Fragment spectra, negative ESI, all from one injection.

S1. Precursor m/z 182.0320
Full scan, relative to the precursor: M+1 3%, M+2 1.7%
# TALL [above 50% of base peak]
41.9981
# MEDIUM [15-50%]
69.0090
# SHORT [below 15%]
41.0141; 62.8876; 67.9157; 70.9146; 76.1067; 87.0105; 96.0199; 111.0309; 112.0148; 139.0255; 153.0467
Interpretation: Likely formula C5H5N5O3 ([M-H]-, ion C5H4N5O3-). Observed at 8.2 min. Collision energy 35.
Possible structures for C5H5N5O3 [M-H]- (probability): Spiroiminodihydantoin, NC1=NC2(NC(=O)NC2=O)C(=O)N1, p=0.23 | 5-amino-3,7-dihydropurine-2,6,8-trione, NC12NC(=O)N=C1NC(=O)NC2=O, p=0.12 | 2-amino-4-hydroxy-1,9-dihydropurine-6,8-dione, NC1=NC2(O)NC(=O)N=C2C(=O)N1, p=0.05 | not listed, p=0.60
Peak formulas, by exact mass: 139.0255 C4H3N4O2- (loss of HNCO) | 96.0199 C3H2N3O- (loss of C2H2N2O2) | 69.0090 C2HN2O- (loss of C3H3N3O2) | 41.9981 CNO- (loss of C4H4N4O2)

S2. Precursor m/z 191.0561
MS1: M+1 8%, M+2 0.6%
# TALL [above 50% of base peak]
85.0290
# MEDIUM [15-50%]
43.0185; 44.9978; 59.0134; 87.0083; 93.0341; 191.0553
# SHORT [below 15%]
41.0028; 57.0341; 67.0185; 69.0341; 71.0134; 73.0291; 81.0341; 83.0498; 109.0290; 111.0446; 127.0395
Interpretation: C7H12O6, seen as [M-H]-. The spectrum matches Quinic acid, O=C(O)C1(O)CC(O)C(O)C(O)C1 (MSI level 2). Belongs to Organic oxygen compounds / Organooxygen compounds. Observed at 8.2 min. Collision energy 35.
Peak formulas, by exact mass: 191.0553 precursor | 127.0395 C6H7O3- (loss of CH2O2 + H2O) | 111.0446 C6H7O2- (loss of CH4O4) | 109.0290 C6H5O2- (loss of CH6O4) | 93.0341 C6H5O- (loss of CH6O5) | 87.0083 C3H3O3- (loss of C4H8O3) | 85.0290 C4H5O2- (loss of C3H6O4) | 83.0498 C5H7O- (loss of C2H4O5) | 81.0341 C5H5O- (loss of C2H6O5) | 73.0291 C3H5O2- (loss of C4H6O4) | 71.0134 C3H3O2- (loss of C4H8O4) | 69.0341 C4H5O- (loss of C3H6O5) | 67.0185 C4H3O- (loss of C3H8O5) | 59.0134 C2H3O2- acetate or sugar cross-ring ion | 57.0341 C3H5O- (loss of C4H6O5) | 44.9978 CHO2- (loss of C6H10O4) | 43.0185 C2H3O- (loss of C5H8O5) | 41.0028 C2HO- (loss of C5H10O5)

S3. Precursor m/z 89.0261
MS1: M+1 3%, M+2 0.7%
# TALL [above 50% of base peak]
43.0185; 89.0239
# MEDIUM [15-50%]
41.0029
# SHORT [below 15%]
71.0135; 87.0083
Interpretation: Composition C3H5O3-; not identified further. Observed at 8.3 min. Collision energy 35.
Peak formulas, by exact mass: 89.0239 precursor | 43.0185 C2H3O- (loss of CH2O2) | 41.0029 C2HO- (loss of CH4O2)

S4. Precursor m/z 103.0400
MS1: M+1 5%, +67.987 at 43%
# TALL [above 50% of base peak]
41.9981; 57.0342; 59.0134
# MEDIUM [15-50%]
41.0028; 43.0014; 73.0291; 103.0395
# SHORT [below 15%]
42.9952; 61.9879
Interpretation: Composition C4H7O3-; not identified further. Observed at 8.3 min. Collision energy 35.
Peak formulas, by exact mass: 103.0395 precursor | 73.0291 C3H5O2- (loss of CH2O) | 59.0134 C2H3O2- (loss of C2H4O) | 57.0342 C3H5O- (loss of CH2O2) | 41.0028 C2HO- (loss of C2H6O2)

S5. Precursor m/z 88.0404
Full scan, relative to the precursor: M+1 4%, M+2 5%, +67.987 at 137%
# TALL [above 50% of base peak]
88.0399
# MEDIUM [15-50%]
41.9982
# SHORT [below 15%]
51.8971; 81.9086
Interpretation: Composition C3H6NO2-; not identified further. Observed at 8.3 min. Collision energy 35.
Peak formulas, by exact mass: 88.0399 precursor | 41.9982 CNO- (loss of C2H6O)

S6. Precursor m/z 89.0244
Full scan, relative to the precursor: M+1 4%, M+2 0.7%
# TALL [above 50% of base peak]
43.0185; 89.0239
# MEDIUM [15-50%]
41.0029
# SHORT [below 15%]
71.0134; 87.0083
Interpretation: Composition C3H5O3-; not identified further. Observed at 8.3 min. Collision energy 35.
Peak formulas, by exact mass: 89.0239 precursor | 43.0185 C2H3O- (loss of CH2O2) | 41.0029 C2HO- (loss of CH4O2)

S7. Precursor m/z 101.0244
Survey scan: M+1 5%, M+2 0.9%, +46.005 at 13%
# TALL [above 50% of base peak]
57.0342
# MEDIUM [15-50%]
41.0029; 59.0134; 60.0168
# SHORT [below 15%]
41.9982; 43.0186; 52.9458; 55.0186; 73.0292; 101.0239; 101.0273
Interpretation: Composition C4H5O3-; not identified further. Observed at 8.3 min. Collision energy 35.
Peak formulas, by exact mass: 101.0239 precursor | 59.0134 C2H3O2- (loss of C2H2O) | 57.0342 C3H5O- (loss of CO2) | 41.0029 C2HO- (loss of C2H4O2)

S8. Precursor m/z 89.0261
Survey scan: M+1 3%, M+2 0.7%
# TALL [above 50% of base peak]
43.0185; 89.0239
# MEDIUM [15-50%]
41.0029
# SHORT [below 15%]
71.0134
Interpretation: Composition C3H5O3-; not identified further. Observed at 8.3 min. Collision energy 35.
Peak formulas, by exact mass: 89.0239 precursor | 43.0185 C2H3O- (loss of CH2O2) | 41.0029 C2HO- (loss of CH4O2)

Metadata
Organism: Homo sapiens
Instrument: Thermo Orbitrap Fusion Lumos Tribrid
Preparation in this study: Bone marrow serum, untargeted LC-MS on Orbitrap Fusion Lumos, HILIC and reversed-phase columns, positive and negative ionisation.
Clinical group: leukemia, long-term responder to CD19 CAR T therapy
Material: bone marrow serum
Treatment: CD19 CAR T cell therapy
Time: day 28 after CAR T infusion
Method: HILIC negative
Title: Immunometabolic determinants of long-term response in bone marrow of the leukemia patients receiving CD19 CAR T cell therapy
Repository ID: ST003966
